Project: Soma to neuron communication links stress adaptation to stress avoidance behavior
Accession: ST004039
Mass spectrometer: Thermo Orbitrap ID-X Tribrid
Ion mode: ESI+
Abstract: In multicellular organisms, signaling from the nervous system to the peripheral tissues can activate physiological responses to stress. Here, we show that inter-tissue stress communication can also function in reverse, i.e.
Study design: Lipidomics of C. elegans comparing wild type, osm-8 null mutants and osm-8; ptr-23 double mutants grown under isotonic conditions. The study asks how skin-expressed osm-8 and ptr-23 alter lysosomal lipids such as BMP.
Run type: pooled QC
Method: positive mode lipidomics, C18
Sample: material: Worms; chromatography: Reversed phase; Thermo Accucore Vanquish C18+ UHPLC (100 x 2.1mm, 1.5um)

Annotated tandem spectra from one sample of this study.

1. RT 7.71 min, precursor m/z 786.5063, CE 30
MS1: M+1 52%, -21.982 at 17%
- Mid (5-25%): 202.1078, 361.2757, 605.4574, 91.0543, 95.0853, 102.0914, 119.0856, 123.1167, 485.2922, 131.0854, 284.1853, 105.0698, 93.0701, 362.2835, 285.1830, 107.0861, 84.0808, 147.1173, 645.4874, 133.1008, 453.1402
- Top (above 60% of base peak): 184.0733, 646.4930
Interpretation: Composition C45H73NO8P+; not identified further.
Assigned peaks: 646.4930 = C39H69NO4P+ loss of C6H4O4; 645.4874 = C43H65O4+ loss of C2H8NO4P; 362.2835 = C26H36N+; 361.2757 = C26H35N+•; 285.1830 = C12H30O5P+; 284.1853 = C15H26NO4+; 202.1078 = C9H16NO4+; 184.0733 = C5H15NO4P+; 147.1173 = C11H15+; 133.1008 = C10H13+; 131.0854 = C10H11+; 123.1167 = C9H15+; 119.0856 = C9H11+; 107.0861 = C8H11+; 105.0698 = C8H9+; 102.0914 = C5H12NO+; 95.0853 = C7H11+; 93.0701 = C7H9+; 91.0543 = C7H7+; 84.0808 = C5H10N+

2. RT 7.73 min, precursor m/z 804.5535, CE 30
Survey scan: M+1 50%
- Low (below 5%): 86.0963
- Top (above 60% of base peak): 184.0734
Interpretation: [M+H]+ of PC 38:7, C46H78NO8P.
Assigned peaks: 184.0734 = C5H15NO4P+

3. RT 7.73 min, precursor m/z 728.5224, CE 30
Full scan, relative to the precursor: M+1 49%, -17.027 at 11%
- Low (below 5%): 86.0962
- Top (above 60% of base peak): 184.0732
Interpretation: [M+H]+ of PC 32:3, C40H74NO8P.
Assigned peaks: 184.0732 = C5H15NO4P+

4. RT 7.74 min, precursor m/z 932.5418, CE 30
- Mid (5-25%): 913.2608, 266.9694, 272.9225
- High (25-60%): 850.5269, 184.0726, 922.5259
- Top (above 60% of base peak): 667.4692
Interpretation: No annotation.

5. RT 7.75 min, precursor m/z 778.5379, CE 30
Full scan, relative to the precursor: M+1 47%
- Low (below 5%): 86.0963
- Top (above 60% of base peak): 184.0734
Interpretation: Likely formula C44H76NO8P ([M+H]+, ion C44H77NO8P+). Likely class: Glycerophospholipids.
Assigned peaks: 184.0734 = C5H15NO4P+

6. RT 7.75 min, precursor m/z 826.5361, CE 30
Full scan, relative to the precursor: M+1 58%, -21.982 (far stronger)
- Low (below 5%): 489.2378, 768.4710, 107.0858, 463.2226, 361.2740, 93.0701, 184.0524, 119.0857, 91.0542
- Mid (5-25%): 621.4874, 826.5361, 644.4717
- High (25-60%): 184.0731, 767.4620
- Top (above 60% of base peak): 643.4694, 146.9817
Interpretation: Likely formula C46H78NO8P ([M+Na]+, ion C46H78NNaO8P+).
Assigned peaks: 826.5361 = C46H78NNaO8P+ (precursor); 767.4620 = C43H69NaO8P+ loss of C3H9N; 621.4874 = C41H65O4+; 146.9817 = C2H5NaO4P+

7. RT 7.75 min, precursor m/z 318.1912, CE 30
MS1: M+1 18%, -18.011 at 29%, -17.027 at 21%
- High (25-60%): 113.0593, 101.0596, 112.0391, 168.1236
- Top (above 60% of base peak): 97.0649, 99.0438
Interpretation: Best ion formula, uncertain: C15H28NO6+.
Assigned peaks: 113.0593 = C6H9O2+; 101.0596 = C5H9O2+; 99.0438 = C5H7O2+; 97.0649 = C6H9O+

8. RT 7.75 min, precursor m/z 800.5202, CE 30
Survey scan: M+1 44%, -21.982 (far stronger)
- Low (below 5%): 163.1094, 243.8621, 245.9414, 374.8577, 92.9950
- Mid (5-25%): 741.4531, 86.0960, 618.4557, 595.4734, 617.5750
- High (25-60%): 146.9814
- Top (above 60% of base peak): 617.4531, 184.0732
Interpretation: Likely formula C44H76NO8P ([M+Na]+, ion C44H76NNaO8P+).
Assigned peaks: 146.9814 = C2H5NaO4P+; 86.0960 = C5H12N+

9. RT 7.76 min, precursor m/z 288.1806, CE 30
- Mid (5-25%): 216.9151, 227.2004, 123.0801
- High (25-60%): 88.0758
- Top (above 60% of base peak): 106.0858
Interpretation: Composition C14H26NO5+; not identified further.
Ranked candidates for C14H25NO5 [M+H]+: O=C(O)CC1(CC(=O)N(CCO)CCO)CCCCC1 16%; not listed 84%
Assigned peaks: 123.0801 = C8H11O+ loss of C6H15NO4; 106.0858 = C4H12NO2+ loss of C10H14O3; 88.0758 = C4H10NO+

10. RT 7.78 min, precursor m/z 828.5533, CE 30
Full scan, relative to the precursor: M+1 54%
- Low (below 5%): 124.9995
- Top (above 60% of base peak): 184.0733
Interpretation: Likely formula C48H78NO8P ([M+H]+, ion C48H79NO8P+).
Assigned peaks: 184.0733 = C5H15NO4P+

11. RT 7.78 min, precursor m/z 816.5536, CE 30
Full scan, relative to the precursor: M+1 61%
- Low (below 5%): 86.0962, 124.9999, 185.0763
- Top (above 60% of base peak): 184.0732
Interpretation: Best ion formula, uncertain: C47H79NO8P+.
Assigned peaks: 184.0732 = C5H15NO4P+

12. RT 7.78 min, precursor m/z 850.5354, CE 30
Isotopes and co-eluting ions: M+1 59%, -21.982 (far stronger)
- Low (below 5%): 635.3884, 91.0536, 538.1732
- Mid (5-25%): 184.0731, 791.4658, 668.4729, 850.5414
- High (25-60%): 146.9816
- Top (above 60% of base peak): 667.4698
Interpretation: Likely formula C48H78NO8P ([M+Na]+, ion C48H78NNaO8P+). Likely class: Glycerophospholipids.
Assigned peaks: 850.5414 = C48H78NNaO8P+ (precursor); 146.9816 = C2H5NaO4P+
